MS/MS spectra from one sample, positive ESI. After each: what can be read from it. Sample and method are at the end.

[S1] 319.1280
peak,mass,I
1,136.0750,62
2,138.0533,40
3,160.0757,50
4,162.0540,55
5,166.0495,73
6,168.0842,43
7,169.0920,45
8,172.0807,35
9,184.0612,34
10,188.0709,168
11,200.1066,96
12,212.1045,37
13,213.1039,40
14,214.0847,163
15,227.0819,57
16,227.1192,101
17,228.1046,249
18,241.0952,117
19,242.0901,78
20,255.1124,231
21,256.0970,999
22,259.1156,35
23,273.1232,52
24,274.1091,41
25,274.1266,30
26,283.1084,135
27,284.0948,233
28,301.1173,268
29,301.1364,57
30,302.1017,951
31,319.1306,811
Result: Ion formula C16H19N2O5+; adduct and structure open. Possibly formed in the source. (p = 0.98). RT 0.4 min.
Peak formulas, by exact mass: 136.0750 = C8H10NO+ | 160.0757 = C10H10NO+ | 166.0495 = C8H8NO3+ | 188.0709 = C11H10NO2+ | 200.1066 = C13H14NO+ | 214.0847 = C10H14O5+• | 227.0819 = C13H11N2O2+ | 227.1192 = C14H15N2O+ | 241.0952 = C11H15NO5+• | 255.1124 = C15H15N2O2+ | 256.0970 = C15H14NO3+ | 273.1232 = C15H17N2O3+ | 274.1091 = C15H16NO4+ | 283.1084 = C16H15N2O3+ | 301.1173 = C16H17N2O4+ | 302.1017 = C16H16NO5+ | 319.1306 = precursor

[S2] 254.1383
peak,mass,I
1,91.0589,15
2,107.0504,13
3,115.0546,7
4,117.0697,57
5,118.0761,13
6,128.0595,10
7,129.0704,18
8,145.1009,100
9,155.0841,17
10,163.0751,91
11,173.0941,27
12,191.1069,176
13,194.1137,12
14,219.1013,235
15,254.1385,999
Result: C13H16O4, seen as [M+NH4]+; assigned to Ibuprofen carboxy acid, CC(Cc1ccc(C(C)C(=O)O)cc1)C(=O)O. Class: Phenylpropanoic acids. (p = 0.99). RT 0.4 min.
Peak formulas, by exact mass: 117.0697 = C9H9+ | 129.0704 = C10H9+ | 145.1009 = C11H13+ | 163.0751 = C10H11O2+ | 191.1069 = C12H15O2+ | 219.1013 = C13H15O3+ | 254.1385 = precursor
Structure candidates for C13H16O4 [M+NH4]+, most likely first: Ibuprofen carboxy acid, CC(Cc1ccc(C(C)C(=O)O)cc1)C(=O)O 0.99 | none of these 0.01

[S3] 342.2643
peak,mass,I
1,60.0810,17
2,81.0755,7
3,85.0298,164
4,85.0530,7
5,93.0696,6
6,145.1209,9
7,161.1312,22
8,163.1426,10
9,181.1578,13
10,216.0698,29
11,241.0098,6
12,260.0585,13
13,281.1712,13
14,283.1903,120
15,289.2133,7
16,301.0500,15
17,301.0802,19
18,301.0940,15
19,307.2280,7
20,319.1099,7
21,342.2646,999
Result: CAR 12:1, C19H35NO4, [M+H]+; acylcarnitine by its class-specific fragments. RT 0.5 min.
Peak formulas, by exact mass: 60.0810 = C3H10N+ | 283.1903 = C16H27O4+ | 307.2280 = C19H31O3+ | 342.2646 = precursor

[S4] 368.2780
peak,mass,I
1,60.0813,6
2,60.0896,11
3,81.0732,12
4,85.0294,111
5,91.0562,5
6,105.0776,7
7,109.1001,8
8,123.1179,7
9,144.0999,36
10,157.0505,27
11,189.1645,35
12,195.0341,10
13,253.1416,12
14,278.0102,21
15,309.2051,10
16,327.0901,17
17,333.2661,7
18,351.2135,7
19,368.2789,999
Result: [M+H]+ of CAR 14:2, C21H37NO4 (rule-based lipid annotation). RT 0.6 min.
Peak formulas, by exact mass: 60.0813 = C3H10N+ | 85.0294 = C4H5O2+ | 123.1179 = C9H15+ | 157.0505 = C7H9O4+ | 189.1645 = C14H21+ | 309.2051 = C18H29O4+ | 368.2789 = precursor

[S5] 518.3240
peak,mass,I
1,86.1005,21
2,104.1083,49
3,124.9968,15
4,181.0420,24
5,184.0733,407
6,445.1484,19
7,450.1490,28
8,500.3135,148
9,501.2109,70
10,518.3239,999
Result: [M+H]+ of LPC 18:3, C26H48NO7P (rule-based lipid annotation). RT 1.0 min.
Peak formulas, by exact mass: 184.0733 = C5H15NO4P+ | 500.3135 = C26H47NO6P+ | 518.3239 = precursor

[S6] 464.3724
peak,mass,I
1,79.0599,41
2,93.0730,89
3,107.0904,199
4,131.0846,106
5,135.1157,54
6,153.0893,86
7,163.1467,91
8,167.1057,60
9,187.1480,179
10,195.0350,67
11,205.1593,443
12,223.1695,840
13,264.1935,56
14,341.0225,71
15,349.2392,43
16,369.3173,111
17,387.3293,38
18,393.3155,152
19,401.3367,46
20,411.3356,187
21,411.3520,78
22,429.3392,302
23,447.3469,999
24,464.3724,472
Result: Tentative composition C28H50NO4+. (p = 0.81). RT 1.7 min.
Peak formulas, by exact mass: 187.1480 = C14H19+ | 205.1593 = C14H21O+ | 223.1695 = C14H23O2+ | 349.2392 = C21H33O4+ | 369.3173 = C26H41O+ | 393.3155 = C28H41O+ | 429.3392 = C28H45O3+ | 447.3469 = C28H47O4+ | 464.3724 = precursor

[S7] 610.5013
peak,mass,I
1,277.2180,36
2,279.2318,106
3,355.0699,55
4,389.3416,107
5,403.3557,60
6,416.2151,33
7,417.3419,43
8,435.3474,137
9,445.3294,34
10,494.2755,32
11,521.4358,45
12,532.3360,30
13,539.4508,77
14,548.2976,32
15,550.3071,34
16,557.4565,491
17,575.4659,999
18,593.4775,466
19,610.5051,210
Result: Likely formula C36H64O6 ([M+NH4]+, ion C36H68NO6+). (p = 0.96). RT 2.0 min.
Peak formulas, by exact mass: 279.2318 = C18H31O2+ | 389.3416 = C26H45O2+ | 403.3557 = C27H47O2+ | 435.3474 = C27H47O4+ | 521.4358 = C36H57O2+ | 557.4565 = C36H61O4+ | 575.4659 = C36H63O5+ | 593.4775 = C36H65O6+ | 610.5051 = precursor

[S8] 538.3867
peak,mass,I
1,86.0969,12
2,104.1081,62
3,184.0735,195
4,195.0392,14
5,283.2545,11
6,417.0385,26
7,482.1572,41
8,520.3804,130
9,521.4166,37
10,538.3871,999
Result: Fragments are those of a lysophosphatidylcholine. Mass fits LPC 19:0, C27H56NO7P, as [M+H]+. RT 2.9 min.
Peak formulas, by exact mass: 86.0969 = C5H12N+ | 104.1081 = C5H14NO+ | 184.0735 = C5H15NO4P+ | 538.3871 = precursor

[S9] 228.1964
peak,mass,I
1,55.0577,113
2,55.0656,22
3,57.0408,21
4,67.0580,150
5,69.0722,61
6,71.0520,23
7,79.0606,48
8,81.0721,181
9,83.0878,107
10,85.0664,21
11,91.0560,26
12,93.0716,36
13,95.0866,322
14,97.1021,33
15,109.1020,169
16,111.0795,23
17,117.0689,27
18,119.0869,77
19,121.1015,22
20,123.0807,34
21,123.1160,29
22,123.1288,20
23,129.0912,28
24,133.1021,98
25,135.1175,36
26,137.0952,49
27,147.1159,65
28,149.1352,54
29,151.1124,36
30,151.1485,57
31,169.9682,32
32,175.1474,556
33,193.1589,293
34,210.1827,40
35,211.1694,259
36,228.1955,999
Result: Ion formula C13H26NO2+; adduct and structure open. Class: Fatty Acyls. (p = 1.00). RT 3.3 min.
Peak formulas, by exact mass: 95.0866 = C7H11+ | 97.1021 = C7H13+ | 109.1020 = C8H13+ | 123.0807 = C8H11O+ | 123.1160 = C9H15+ | 129.0912 = C7H13O2+ | 133.1021 = C10H13+ | 135.1175 = C10H15+ | 151.1124 = C10H15O+ | 151.1485 = C11H19+ | 175.1474 = C13H19+ | 193.1589 = C13H21O+ | 211.1694 = C13H23O2+ | 228.1955 = precursor

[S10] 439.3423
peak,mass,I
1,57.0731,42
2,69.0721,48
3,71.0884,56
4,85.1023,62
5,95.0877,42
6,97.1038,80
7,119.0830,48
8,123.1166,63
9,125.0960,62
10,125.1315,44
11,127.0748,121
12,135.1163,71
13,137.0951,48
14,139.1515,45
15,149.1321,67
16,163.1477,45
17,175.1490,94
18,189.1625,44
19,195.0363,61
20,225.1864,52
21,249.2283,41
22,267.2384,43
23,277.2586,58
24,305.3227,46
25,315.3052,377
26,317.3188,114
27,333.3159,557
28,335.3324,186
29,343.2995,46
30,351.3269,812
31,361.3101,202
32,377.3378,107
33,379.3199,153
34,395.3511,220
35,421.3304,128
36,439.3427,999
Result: Likely formula C26H46O5 ([M+H]+, ion C26H47O5+). (p = 0.92). RT 4.0 min.
Peak formulas, by exact mass: 123.1166 = C9H15+ | 125.0960 = C8H13O+ | 127.0748 = C7H11O2+ | 135.1163 = C10H15+ | 149.1321 = C11H17+ | 163.1477 = C12H19+ | 175.1490 = C13H19+ | 225.1864 = C14H25O2+ | 315.3052 = C23H39+ | 333.3159 = C23H41O+ | 335.3324 = C23H43O+ | 343.2995 = C24H39O+ | 351.3269 = C23H43O2+ | 361.3101 = C24H41O2+ | 379.3199 = C24H43O3+ | 395.3511 = C25H47O3+ | 421.3304 = C26H45O4+ | 439.3427 = precursor
Structure candidates for C26H46O5 [M+H]+, most likely first: CCCCCCCCCCCCCCCCCC=C1CC(CO)(COC(C)=O)OC1=O 0.46 | none of these 0.54

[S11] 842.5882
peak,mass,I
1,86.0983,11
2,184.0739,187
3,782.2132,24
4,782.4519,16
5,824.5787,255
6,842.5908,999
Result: Ion formula C46H85NO10P+; adduct and structure open. Class: Glycerophospholipids. (p = 0.91). RT 4.5 min.
Peak formulas, by exact mass: 184.0739 = C5H15NO4P+ | 824.5787 = C46H83NO9P+ | 842.5908 = precursor
Structure candidates for C46H84NO10P [M+H]+, most likely first: CCCCCCCCC=CCCCCCCCCOCC(COP(=O)([O-])OCC[N+](C)(C)C)OC(=O)CCCC=CCC1C2CC(OO2)C1C=CC(O)CCCCC 0.12 | CCCCCCC=CCCCCCCCCC=COC(COC(=O)CCCC=CCC1C(O)CC(O)C1C=CC(O)CCCCC)COP(=O)([O-])OCC[N+](C)(C)C 0.07 | CCCCCCCCC=CCCCCCCC=COC(COC(=O)CCCC=CCC1C(O)CC(O)C1C=CC(O)CCCCC)COP(=O)([O-])OCC[N+](C)(C)C 0.07 | none of these 0.74

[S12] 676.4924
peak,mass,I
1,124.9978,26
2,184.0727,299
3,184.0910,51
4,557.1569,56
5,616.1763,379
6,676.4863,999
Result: Lipid: PC 28:1 (C36H70NO8P, [M+H]+). RT 4.7 min.
Peak formulas, by exact mass: 184.0727 = C5H15NO4P+ | 676.4863 = precursor

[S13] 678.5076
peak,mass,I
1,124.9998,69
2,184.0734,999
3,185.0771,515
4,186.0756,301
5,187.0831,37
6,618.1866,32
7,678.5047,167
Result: Fragments are those of a phosphatidylcholine. Mass fits PC 28:0, C36H72NO8P, as [M+H]+. RT 5.1 min.
Peak formulas, by exact mass: 124.9998 = C2H6O4P+ | 184.0734 = C5H15NO4P+ | 678.5047 = precursor

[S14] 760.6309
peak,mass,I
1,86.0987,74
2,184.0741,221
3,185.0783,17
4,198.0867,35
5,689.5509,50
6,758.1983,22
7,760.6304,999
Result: Ion formula C42H87N3O6P+; adduct and structure open. (p = 0.95). RT 5.1 min.
Peak formulas, by exact mass: 184.0741 = C5H15NO4P+ | 198.0867 = C8H12N3O3+ | 760.6304 = precursor

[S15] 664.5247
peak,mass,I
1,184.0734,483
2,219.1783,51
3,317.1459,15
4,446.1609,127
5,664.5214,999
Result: Level 3: PC O-28:0 | C36H74NO7P | [M+H]+. Only the total of carbons and double bonds is known. RT 5.7 min.
Peak formulas, by exact mass: 184.0734 = C5H15NO4P+ | 664.5214 = precursor

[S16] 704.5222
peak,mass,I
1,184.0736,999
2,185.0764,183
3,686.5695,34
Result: [M+H]+ of PC 30:1, C38H74NO8P (rule-based lipid annotation). RT 5.7 min.
Peak formulas, by exact mass: 184.0736 = C5H15NO4P+

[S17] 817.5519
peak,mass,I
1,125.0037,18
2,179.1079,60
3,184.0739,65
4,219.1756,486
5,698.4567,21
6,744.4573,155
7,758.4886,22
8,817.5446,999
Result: Ion formula C48H73N4O7+; adduct and structure open. Class: Benzene and substituted derivatives. (p = 0.94). RT 5.8 min.
Peak formulas, by exact mass: 179.1079 = C11H15O2+ | 219.1756 = C15H23O+ | 744.4573 = C44H62N3O7+ | 817.5446 = precursor
Structure candidates for C48H69N3O7 [M+NH4]+, most likely first: CC(C)(C)c1cc(Cn2c(=O)n(Cc3cc(C(C)(C)C)c(O)c(C(C)(C)C)c3)c(=O)n(Cc3cc(C(C)(C)C)c(O)c(C(C)(C)CO)c3)c2=O)cc(C(C)(C)C)c1O (in silico) 0.08 | CC(C)(C)c1cc(Cn2c(=O)n(Cc3cc(C(C)(C)C)c(O)c(C(C)(C)C)c3)c(=O)n(Cc3cc(C(C)(C)C)c(O)c(C(C)(C)C)c3O)c2=O)cc(C(C)(C)C)c1O (in silico) 0.06 | none of these 0.86

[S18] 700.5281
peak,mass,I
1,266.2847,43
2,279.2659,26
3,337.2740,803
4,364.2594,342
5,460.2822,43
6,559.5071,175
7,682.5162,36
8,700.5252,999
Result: Ion formula C39H75NO7P+; adduct and structure open. (p = 1.00). RT 6.7 min.
Peak formulas, by exact mass: 266.2847 = C18H36N+ | 337.2740 = C21H37O3+ | 364.2594 = C22H36O4+• | 460.2822 = C23H43NO6P+ | 559.5071 = C37H67O3+ | 682.5162 = C39H73NO6P+ | 700.5252 = precursor

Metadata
Source given for the study: Homo sapiens/Rattus norvegicus
Study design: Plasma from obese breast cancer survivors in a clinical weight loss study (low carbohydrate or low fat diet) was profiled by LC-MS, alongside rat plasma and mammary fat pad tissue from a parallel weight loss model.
Sample metadata: method: QTOF positive mode
Data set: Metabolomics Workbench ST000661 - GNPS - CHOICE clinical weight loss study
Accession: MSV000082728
